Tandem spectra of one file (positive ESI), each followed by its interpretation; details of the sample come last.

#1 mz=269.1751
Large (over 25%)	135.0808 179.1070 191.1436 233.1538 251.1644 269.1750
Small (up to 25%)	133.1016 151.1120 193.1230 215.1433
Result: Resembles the [M+H]+ spectrum of Verrucarol (CC1=CC2OC3CC(O)C(C)(C2(CO)CC1)C31CO1, m/z 267.1591); the precursor differs by +H2. (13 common, 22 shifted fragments) Likely C15H24O4, observed as [M+H]+. Treat the relationship as a lead only. Eluted at 2.3 min.
Peak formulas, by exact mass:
  133.1016 C10H13+
  135.0808 C9H11O+
  191.1436 C13H19O+ (loss of C2H6O3)
  215.1433 C15H19O+ (loss of 3 H2O)
  233.1538 C15H21O2+ (loss of 2 H2O)
  251.1644 C15H23O3+ (loss of H2O)
  269.1750 precursor

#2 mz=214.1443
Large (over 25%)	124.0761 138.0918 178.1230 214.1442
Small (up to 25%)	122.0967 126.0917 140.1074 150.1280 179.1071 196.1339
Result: Composition C11H20NO3+; not identified further. Eluted at 2.4 min.
Peak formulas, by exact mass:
  122.0967 C8H12N+ (loss of C3H8O3)
  124.0761 C7H10NO+ (loss of C4H10O2)
  126.0917 C7H12NO+ (loss of C4H8O2)
  138.0918 C8H12NO+ (loss of C3H8O2)
  140.1074 C8H14NO+ (loss of C3H6O2)
  150.1280 C10H16N+ (loss of CH2O2 + H2O)
  178.1230 C11H16NO+ (loss of 2 H2O)
  179.1071 C11H15O2+ (loss of H2O + NH3)
  196.1339 C11H18NO2+ (loss of H2O)
  214.1442 precursor

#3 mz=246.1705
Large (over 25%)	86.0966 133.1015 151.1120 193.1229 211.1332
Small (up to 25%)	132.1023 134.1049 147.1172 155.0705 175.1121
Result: Composition C12H24NO4+; not identified further. Eluted at 2.4 min.
Peak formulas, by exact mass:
  133.1015 C10H13+
  147.1172 C11H15+ (loss of CH9NO4)
  151.1120 C10H15O+ (loss of C2H9NO3)
  175.1121 C12H15O+ (loss of H9NO3)
  193.1229 C12H17O2+ (loss of 2 H2O + NH3)
  211.1332 C12H19O3+ (loss of H2O + NH3)

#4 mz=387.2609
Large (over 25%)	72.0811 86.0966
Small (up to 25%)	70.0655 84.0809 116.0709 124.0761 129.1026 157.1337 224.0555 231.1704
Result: C18H35N4O5+; most likely C18H34N4O5 as [M+H]+. No structure assigned. Likely class: Polypeptides. Eluted at 2.5 min.
Peak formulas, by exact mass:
  70.0655 C4H8N+
  72.0811 C4H10N+
  84.0809 C5H10N+
  86.0966 C5H12N+
  116.0709 C5H10NO2+
  124.0761 C7H10NO+
  129.1026 C6H13N2O+
  157.1337 C8H17N2O+
  231.1704 C11H23N2O3+

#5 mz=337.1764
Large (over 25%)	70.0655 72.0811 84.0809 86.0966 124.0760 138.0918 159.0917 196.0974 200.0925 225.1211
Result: Tentative composition C17H25N2O5+. Another ion of the same compound would help confirm this. Eluted at 2.5 min.
Peak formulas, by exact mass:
  70.0655 C4H8N+
  72.0811 C4H10N+
  84.0809 C5H10N+
  86.0966 C5H12N+
  124.0760 C7H10NO+
  138.0918 C8H12NO+
  159.0917 C10H11N2+
  196.0974 C10H14NO3+
  200.0925 C9H14NO4+

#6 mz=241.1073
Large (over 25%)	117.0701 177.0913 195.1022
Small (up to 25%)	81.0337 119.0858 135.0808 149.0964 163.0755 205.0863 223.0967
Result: C12H17O5+; most likely C12H16O5 as [M+H]+. No structure assigned. Eluted at 2.5 min.
Peak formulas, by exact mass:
  81.0337 C5H5O+
  117.0701 C9H9+
  119.0858 C9H11+
  135.0808 C9H11O+
  149.0964 C10H13O+ (loss of C2H4O4)
  163.0755 C10H11O2+ (loss of C2H6O3)
  177.0913 C11H13O2+ (loss of CH2O2 + H2O)
  195.1022 C11H15O3+ (loss of CH2O2)
  205.0863 C12H13O3+ (loss of 2 H2O)
  223.0967 C12H15O4+ (loss of H2O)

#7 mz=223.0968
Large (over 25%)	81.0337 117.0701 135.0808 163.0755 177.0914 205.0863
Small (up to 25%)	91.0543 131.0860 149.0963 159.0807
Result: Composition C12H15O4+; not identified further. Eluted at 2.5 min.
Peak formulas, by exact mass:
  81.0337 C5H5O+
  91.0543 C7H7+
  117.0701 C9H9+
  131.0860 C10H11+ (loss of C2H4O4)
  135.0808 C9H11O+ (loss of C3H4O3)
  149.0963 C10H13O+ (loss of C2H2O3)
  159.0807 C11H11O+ (loss of CH2O2 + H2O)
  163.0755 C10H11O2+ (loss of C2H4O2)
  177.0914 C11H13O2+ (loss of CH2O2)
  205.0863 C12H13O3+ (loss of H2O)

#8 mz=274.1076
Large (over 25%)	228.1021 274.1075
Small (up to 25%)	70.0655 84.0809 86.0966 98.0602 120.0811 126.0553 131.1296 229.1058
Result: C15H16NO4+; most likely C15H15NO4 as [M+H]+. No structure assigned. Eluted at 2.6 min.
Peak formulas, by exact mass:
  70.0655 C4H8N+
  84.0809 C5H10N+
  98.0602 C5H8NO+
  120.0811 C8H10N+
  126.0553 C6H8NO2+
  228.1021 C14H14NO2+ (loss of CH2O2)
  274.1075 precursor
Possible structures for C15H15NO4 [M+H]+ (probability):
  2-(3,4-dihydroxyanilino)-3-phenylpropanoic acid, O=C(O)C(Cc1ccccc1)Nc1ccc(O)c(O)c1 0.08
  Cc1cc(O)cc(=O)n1C(Cc1ccccc1)C(=O)O 0.04
  CC1=C(C)C(=O)N(C(Cc2ccccc2)C(=O)O)C1=O 0.03
  other 0.85

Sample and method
Source: Homo sapiens
Acquired on: Q Exactive
Preparation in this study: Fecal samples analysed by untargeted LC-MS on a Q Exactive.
Material: feces
Clinical group: inflammatory bowel disease
Data set: IBD Stool Samples Metabolomics
